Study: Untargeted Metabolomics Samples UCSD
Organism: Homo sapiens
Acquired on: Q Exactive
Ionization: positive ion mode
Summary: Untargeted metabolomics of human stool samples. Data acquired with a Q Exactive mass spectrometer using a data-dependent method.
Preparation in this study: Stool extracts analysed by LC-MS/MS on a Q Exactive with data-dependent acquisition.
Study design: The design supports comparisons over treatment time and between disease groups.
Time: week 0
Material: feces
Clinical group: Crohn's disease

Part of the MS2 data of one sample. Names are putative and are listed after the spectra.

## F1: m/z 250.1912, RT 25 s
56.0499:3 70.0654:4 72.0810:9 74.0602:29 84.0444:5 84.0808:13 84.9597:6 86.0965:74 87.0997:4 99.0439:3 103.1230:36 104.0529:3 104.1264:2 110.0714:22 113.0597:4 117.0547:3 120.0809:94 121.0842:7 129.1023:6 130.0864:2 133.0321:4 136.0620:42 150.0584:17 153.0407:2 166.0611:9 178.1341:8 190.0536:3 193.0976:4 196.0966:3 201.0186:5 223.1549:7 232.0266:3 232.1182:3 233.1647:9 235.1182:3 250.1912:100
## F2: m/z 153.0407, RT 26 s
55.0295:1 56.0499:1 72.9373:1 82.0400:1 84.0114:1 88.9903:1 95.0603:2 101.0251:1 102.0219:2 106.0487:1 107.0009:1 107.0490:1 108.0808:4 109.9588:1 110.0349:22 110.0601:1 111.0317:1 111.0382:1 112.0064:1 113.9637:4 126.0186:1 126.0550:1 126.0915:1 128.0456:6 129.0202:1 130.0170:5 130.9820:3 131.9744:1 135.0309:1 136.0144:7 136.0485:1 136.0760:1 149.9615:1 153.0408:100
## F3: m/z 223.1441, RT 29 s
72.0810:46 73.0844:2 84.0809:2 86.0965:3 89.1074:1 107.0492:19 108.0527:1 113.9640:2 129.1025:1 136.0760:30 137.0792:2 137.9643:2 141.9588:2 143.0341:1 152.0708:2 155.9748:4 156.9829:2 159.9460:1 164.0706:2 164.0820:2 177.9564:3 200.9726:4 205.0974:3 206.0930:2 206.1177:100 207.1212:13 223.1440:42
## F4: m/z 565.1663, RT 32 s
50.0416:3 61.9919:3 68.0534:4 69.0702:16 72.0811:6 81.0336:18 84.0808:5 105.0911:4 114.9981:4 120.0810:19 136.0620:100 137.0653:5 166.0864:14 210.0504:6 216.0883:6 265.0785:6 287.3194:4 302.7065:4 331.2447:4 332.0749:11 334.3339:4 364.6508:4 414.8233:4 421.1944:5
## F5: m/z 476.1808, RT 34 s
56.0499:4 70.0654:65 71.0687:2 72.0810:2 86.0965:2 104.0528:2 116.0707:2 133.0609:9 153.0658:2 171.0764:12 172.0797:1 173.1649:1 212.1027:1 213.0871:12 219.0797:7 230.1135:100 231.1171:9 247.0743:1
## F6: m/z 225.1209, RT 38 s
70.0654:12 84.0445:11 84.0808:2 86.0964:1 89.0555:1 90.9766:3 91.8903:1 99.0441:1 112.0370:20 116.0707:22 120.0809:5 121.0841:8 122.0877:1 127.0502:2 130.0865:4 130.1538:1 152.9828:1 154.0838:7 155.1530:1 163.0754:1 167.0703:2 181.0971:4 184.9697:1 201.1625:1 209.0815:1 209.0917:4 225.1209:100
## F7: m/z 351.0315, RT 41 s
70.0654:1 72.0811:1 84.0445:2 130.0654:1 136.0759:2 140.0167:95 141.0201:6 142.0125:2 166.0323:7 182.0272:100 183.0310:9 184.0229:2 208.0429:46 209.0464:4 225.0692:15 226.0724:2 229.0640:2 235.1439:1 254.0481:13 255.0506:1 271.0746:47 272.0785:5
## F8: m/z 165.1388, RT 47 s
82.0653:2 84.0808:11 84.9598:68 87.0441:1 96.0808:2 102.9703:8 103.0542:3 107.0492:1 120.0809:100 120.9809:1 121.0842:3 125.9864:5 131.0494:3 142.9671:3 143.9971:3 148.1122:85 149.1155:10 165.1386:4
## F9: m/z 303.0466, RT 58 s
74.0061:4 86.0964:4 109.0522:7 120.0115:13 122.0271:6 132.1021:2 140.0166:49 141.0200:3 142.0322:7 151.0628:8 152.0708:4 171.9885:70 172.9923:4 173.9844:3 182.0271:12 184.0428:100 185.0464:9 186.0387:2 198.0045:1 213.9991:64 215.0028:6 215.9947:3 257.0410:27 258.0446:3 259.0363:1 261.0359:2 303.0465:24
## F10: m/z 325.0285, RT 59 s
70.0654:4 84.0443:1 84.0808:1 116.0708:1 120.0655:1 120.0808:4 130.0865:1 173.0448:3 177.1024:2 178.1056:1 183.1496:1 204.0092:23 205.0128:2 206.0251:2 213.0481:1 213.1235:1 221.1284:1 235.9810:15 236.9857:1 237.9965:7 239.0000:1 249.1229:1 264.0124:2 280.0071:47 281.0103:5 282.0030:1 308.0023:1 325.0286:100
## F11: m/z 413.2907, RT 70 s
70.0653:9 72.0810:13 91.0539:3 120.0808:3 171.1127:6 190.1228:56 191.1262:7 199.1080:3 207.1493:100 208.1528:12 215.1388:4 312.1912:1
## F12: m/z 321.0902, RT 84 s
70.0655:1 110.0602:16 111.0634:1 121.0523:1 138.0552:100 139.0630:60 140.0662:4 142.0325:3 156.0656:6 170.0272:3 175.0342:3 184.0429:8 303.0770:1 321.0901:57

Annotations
F1 (250.1912): Likely formula C14H23N3O ([M+H]+, ion C14H24N3O+). Class: Carboxylic acids and derivatives. Confidence 0.97.
Fragment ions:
- 70.0654 = C4H8N+
- 72.0810 = C4H10N+
- 74.0602 = C3H8NO+
- 84.0444 = C4H6NO+
- 84.0808 = C5H10N+
- 86.0965 = C5H12N+
- 103.1230 = C5H15N2+
- 110.0714 = C5H8N3+
- 120.0809 = C8H10N+
- 129.1023 = C6H13N2O+
- 178.1341 = C10H16N3+ (C4H8O lost)
- 233.1647 = C14H21N2O+ (NH3 lost)
- 250.1912 = C14H24N3O+ precursor
Candidates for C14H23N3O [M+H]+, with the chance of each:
- 2-amino-N-(5-aminopentyl)-3-phenylpropanamide, NCCCCCNC(=O)C(N)Cc1ccccc1 (in silico), p=22%
- something else, p=78%
F2 (153.0407): Likely formula C5H4N4O2 ([M+H]+, ion C5H5N4O2+). Confidence 0.94.
Fragment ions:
- 110.0349 = C4H4N3O+ (HNCO lost)
- 135.0309 = C5H3N4O+ (H2O lost)
- 153.0408 = C5H5N4O2+ precursor
Candidates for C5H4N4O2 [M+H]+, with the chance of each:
- Oxypurinol, O=c1nc2[nH][nH]cc-2c(=O)[nH]1, p=20%
- 7,9-dihydro-3H-purine-2,8-dione, O=c1ncc2[nH]c(=O)[nH]c2[nH]1, p=4%
- something else, p=76%
F3 (223.1441): The ion is C12H19N2O2+. Class: Benzene and substituted derivatives.
Fragment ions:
- 72.0810 = C4H10N+
- 107.0492 = C7H7O+
- 136.0760 = C8H10NO+ (C4H9NO lost)
- 206.1177 = C12H16NO2+ (NH3 lost)
- 223.1440 = C12H19N2O2+ precursor
F4 (565.1663): Likely formula C20H25N10O8P ([M+H]+, ion C20H26N10O8P+). Class: Purine nucleotides.
Fragment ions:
- 69.0702 = C5H9+
- 72.0811 = C4H10N+
- 81.0336 = C5H5O+
- 84.0808 = C5H10N+
- 105.0911 = C5H13O2+
- 120.0810 = C8H10N+
- 136.0620 = C5H6N5+
- 166.0864 = C9H12NO2+
- 216.0883 = C10H10N5O+
- 421.1944 = C17H25N8O5+
Candidates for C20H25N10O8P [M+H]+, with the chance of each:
- dApdA, Nc1ncnc2c1ncn2C1CC(O)C(COP(=O)(O)OC2CC(n3cnc4c(N)ncnc43)OC2CO)O1, p=26%
- Nc1ncnc2c1ncn2C1CC(O)C(COP(=O)(O)OCC2OC(n3cnc4c(N)ncnc43)CC2O)O1, p=19%
- something else, p=55%
F5 (476.1808): The ion is C18H30N5O8S+. Class: Carboxylic acids and derivatives.
Fragment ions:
- 70.0654 = C4H8N+
- 133.0609 = C4H9N2O3+
- 171.0764 = C7H11N2O3+
- 213.0871 = C9H13N2O4+
- 230.1135 = C9H16N3O4+
F6 (225.1209): Likely formula C9H18N2O3 ([M+Na]+, ion C9H18N2NaO3+). Class: Carboxylic acids and derivatives.
Fragment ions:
- 70.0654 = C4H8N+
- 84.0445 = C4H6NO+
- 84.0808 = C5H10N+
- 86.0964 = C5H12N+
- 99.0441 = C5H7O2+
- 112.0370 = C3H7NNaO2+
- 116.0707 = C5H10NO2+
- 120.0809 = C8H10N+
- 127.0502 = C5H7N2O2+ (C4H11NaO lost)
- 130.0865 = C6H12NO2+ (C3H6NNaO lost)
- 154.0838 = C6H13NNaO2+ (C3H5NO lost)
- 225.1209 = C9H18N2NaO3+ precursor
Candidates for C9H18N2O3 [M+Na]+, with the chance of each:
- Ala-Leu, CC(C)CC(NC(=O)C(C)N)C(=O)O, p=30%
- Leu-ala, CC(C)CC(N)C(=O)NC(C)C(=O)O, p=15%
- Ala-Ile, CCC(C)C(NC(=O)C(C)N)C(=O)O, p=13%
- something else, p=42%
F7 (351.0315): Likely formula C11H14N2O7S2 ([M+H]+, ion C11H15N2O7S2+). Class: Carboxylic acids and derivatives.
Fragment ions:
- 140.0167 = C6H6NOS+
- 166.0323 = C8H8NOS+
- 182.0272 = C8H8NO2S+
- 208.0429 = C10H10NO2S+
- 225.0692 = C10H13N2O2S+
- 254.0481 = C11H12NO4S+ (H3NO3S lost)
- 271.0746 = C11H15N2O4S+ (SO3 lost)
Candidates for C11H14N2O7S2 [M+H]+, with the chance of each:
- CC(=O)Nc1ccc(OS(=O)(=O)O)c(SCC(N)C(=O)O)c1 (in silico), p=20%
- something else, p=80%
F8 (165.1388): The ion is C10H17N2+. Confidence 0.99.
Fragment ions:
- 84.0808 = C5H10N+ (C5H7N lost)
- 120.0809 = C8H10N+ (C2H7N lost)
- 148.1122 = C10H14N+ (NH3 lost)
- 165.1386 = C10H17N2+ precursor
Candidates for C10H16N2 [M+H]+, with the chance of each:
- 2-(1-methylpyrrol-2-yl)piperidine, Cn1cccc1C1CCCCN1, p=14%
- something else, p=86%
F9 (303.0466): Likely formula C11H14N2O4S2 ([M+H]+, ion C11H15N2O4S2+). Class: Carboxylic acids and derivatives.
Fragment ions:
- 74.0061 = C2H4NS+
- 120.0115 = C3H6NO2S+
- 122.0271 = C3H8NO2S+
- 140.0166 = C6H6NOS+
- 142.0322 = C6H8NOS+
- 152.0708 = C8H10NO2+
- 171.9885 = C6H6NOS2+
- 182.0271 = C8H8NO2S+
- 184.0428 = C8H10NO2S+
- 213.9991 = C8H8NO2S2+ (C3H7NO2 lost)
- 257.0410 = C10H13N2O2S2+ (CH2O2 lost)
- 303.0465 = C11H15N2O4S2+ precursor
Candidates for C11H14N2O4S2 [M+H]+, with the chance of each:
- CC(=O)Nc1ccc(O)c(SSCC(N)C(=O)O)c1 (in silico), p=19%
- CC(=O)Nc1ccc(O)cc1SSCC(N)C(=O)O (in silico), p=3%
- something else, p=78%
F10 (325.0285): Likely formula C11H14N2O4S2 ([M+Na]+, ion C11H14N2NaO4S2+). Class: Carboxylic acids and derivatives. This ion alone may not settle the call. Confidence 0.92.
Fragment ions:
- 70.0654 = C4H8N+
- 120.0808 = C8H10N+
- 177.1024 = C10H13N2O+
- 204.0092 = C8H7NNaO2S+
- 206.0251 = C8H9NNaO2S+
- 235.9810 = C8H7NNaO2S2+ (C3H7NO2 lost)
- 237.9965 = C8H9NNaO2S2+ (C3H5NO2 lost)
- 264.0124 = C10H11NNaO2S2+ (CH3NO2 lost)
- 280.0071 = C10H11NNaO3S2+ (CH3NO lost)
- 325.0286 = C11H14N2NaO4S2+ precursor
F11 (413.2907): The ion is C24H37N4O2+. Class: Benzene and substituted derivatives.
Fragment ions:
- 70.0653 = C4H8N+
- 72.0810 = C4H10N+
- 171.1127 = C8H15N2O2+
- 190.1228 = C12H16NO+
- 207.1493 = C12H19N2O+
F12 (321.0902): Formula C15H16N2O4S ([M+H]+), rings plus double bonds: 9. No structure assigned.
Fragment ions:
- 110.0602 = C6H8NO+
- 138.0552 = C7H8NO2+
- 139.0630 = C7H9NO2+•
- 156.0656 = C7H10NO3+
- 184.0429 = C8H10NO2S+
- 321.0901 = C15H17N2O4S+ precursor
